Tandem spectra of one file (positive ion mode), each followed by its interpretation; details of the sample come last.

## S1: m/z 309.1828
abundant:
264.159 [C15H22NO3+ (CH3NO lost)]
less abundant:
86.096 [C5H12N+], 107.049 [C7H7O+], 265.162
low abundance:
87.099, 108.052, 131.118 [C6H15N2O+], 133.065, 151.075, 236.164, 266.166, 292.153
-> Ion C16H25N2O4+, likely [M+H]+ of C16H24N2O4; structure open. (p = 0.81). It comes off at 12.9 min.

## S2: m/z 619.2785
abundant:
150.091 [C9H12NO+]
less abundant:
107.049 [C7H7O+], 120.081 [C8H10N+]
low abundance:
108.052, 121.084, 133.064 [C9H9O+], 151.094, 192.102, 220.097 [C12H14NO3+], 223.108 [C11H15N2O3+], 224.111, 297.159 [C18H21N2O2+], 298.162, 325.153 [C19H21N2O3+], 397.174, 400.186
-> Ion C33H39N4O8+, likely [M+H]+ of C33H38N4O8; structure open. Likely class: Polypeptides. (p = 0.98). It comes off at 16.0 min.

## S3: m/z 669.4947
abundant:
213.160 [C11H21N2O2+], 326.243 [C17H32N3O3+]
less abundant:
185.165 [C10H21N2O+], 199.181 [C11H23N2O+], 227.175 [C12H23N2O2+], 327.247, 439.328 [C23H43N4O4+]
low abundance:
86.096, 214.163, 228.178, 231.171 [C11H23N2O3+], 245.187, 281.222 [C16H29N2O2+], 312.228 [C16H30N3O3+], 340.259 [C18H34N3O3+], 341.263, 344.255, 397.318, 411.332 [C22H43N4O3+], 425.311 [C22H41N4O4+], 440.332, 453.345
-> Ion C34H65N6O7+, likely [M+H]+ of C34H64N6O7; structure open. (p = 0.99). It comes off at 15.6 min.

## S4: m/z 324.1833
abundant:
146.118 [C7H16NO2+]
less abundant:
86.096 [C5H12N+], 107.049 [C7H7O+], 264.159 [C15H22NO3+ (C2H4O2 lost)]
low abundance:
87.100, 108.053, 128.107, 133.065, 140.107, 147.121, 151.075, 265.163, 324.181 [C17H26NO5+ precursor]
-> Ion C17H26NO5+, likely [M+H]+ of C17H25NO5; structure open. Likely class: Carboxylic acids and derivatives. (p = 0.95). It comes off at 16.3 min.
Possible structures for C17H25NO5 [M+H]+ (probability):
  COC(=O)C(CC(C)C)NC(=O)C(O)CCc1ccc(O)cc1 (in silico): 14%
  none of these: 86%

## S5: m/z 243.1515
abundant:
105.070 [C8H9+], 243.149 [C15H19N2O+ precursor]
less abundant:
139.086 [C7H11N2O+]
low abundance:
103.053 [C8H7+], 106.073, 122.060, 140.090
-> Ion formula C15H19N2O+; adduct and structure open. (p = 1.00). It comes off at 15.0 min.

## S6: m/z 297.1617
abundant:
120.081 [C8H10N+], 297.159 [C18H21N2O2+ precursor]
less abundant:
105.070 [C8H9+], 166.086 [C9H12NO2+], 251.154 [C17H19N2+ (CH2O2 lost)]
low abundance:
121.084, 149.060 [C9H9O2+], 252.156
-> Ion C18H21N2O2+, likely [M+H]+ of C18H20N2O2; structure open. Likely class: Carboxylic acids and derivatives. (p = 0.78). It comes off at 14.1 min.

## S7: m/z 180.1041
abundant:
105.070 [C8H9+ (C2H5NO2 lost)]
low abundance:
103.054 [C8H7+ (C2H7NO2 lost)], 104.057, 106.073, 108.081, 136.075, 162.057, 164.070
-> Ion formula C10H14NO2+; adduct and structure open. (p = 1.00). It comes off at 15.7 min.

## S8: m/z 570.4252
abundant:
199.181 [C11H23N2O+], 213.160 [C11H21N2O2+], 227.175 [C12H23N2O2+]
less abundant:
185.165 [C10H21N2O+], 326.243 [C17H32N3O3+], 340.260 [C18H34N3O3+]
low abundance:
86.096 [C5H12N+], 184.073, 200.184, 214.163, 228.179, 231.168, 245.184, 281.224 [C16H29N2O2+], 327.248, 341.262
-> Ion C29H56N5O6+, likely [M+H]+ of C29H55N5O6; structure open. Likely class: Carboxylic acids and derivatives. (p = 0.97). It comes off at 14.6 min.

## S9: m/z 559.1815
abundant:
541.169 [C23H20F3N10O3+ (H2O lost)]
less abundant:
523.156 [C23H18F3N10O2+ (2 H2O lost)], 530.152 [C22H19F3N9O4+ (CH3N lost)], 531.183 [C22H22F3N10O3+ (CO lost)], 542.171
low abundance:
120.080 [C8H10N+], 140.052, 212.085, 213.160, 233.073, 252.081, 281.106, 299.116, 342.104, 401.168, 422.095, 444.151, 513.171 [C22H20F3N10O2+ (CH2O2 lost)], 524.160, 532.187, 543.166, 559.177 [C23H22F3N10O4+ precursor]
-> Formula only (level 4): C23H21F3N10O4, [M+H]+. It comes off at 13.4 min.

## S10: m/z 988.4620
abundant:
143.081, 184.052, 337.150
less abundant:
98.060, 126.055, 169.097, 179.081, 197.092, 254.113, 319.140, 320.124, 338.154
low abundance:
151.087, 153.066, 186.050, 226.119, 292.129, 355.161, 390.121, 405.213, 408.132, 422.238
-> No annotation. It comes off at 16.2 min.

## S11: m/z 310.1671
abundant:
132.102 [C6H14NO2+]
less abundant:
86.096 [C5H12N+], 107.049 [C7H7O+], 264.159 [C15H22NO3+ (CH2O2 lost)]
low abundance:
87.100, 105.069, 108.052, 133.064 [C9H9O+], 133.105, 140.107, 151.075, 265.162, 310.165 [C16H24NO5+ precursor]
-> Ion formula C16H24NO5+; adduct and structure open. Likely class: Carboxylic acids and derivatives. (p = 1.00). It comes off at 14.7 min.

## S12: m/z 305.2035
abundant:
305.201 [C21H25N2+ precursor]
low abundance:
105.069 [C8H9+], 106.073, 201.138 [C13H17N2+], 303.185
-> Ion formula C21H25N2+; adduct and structure open. (p = 1.00). It comes off at 12.6 min.

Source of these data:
Source given for the study: freshwater phytoplankton environmental sample
Instrument: impact
Material: plankton net biomass from pond surface water
Setting: eutrophic fishpond
Method: C18 reversed-phase, ESI positive, Bruker Impact HD QTOF
Extract: 75% methanol in water
Data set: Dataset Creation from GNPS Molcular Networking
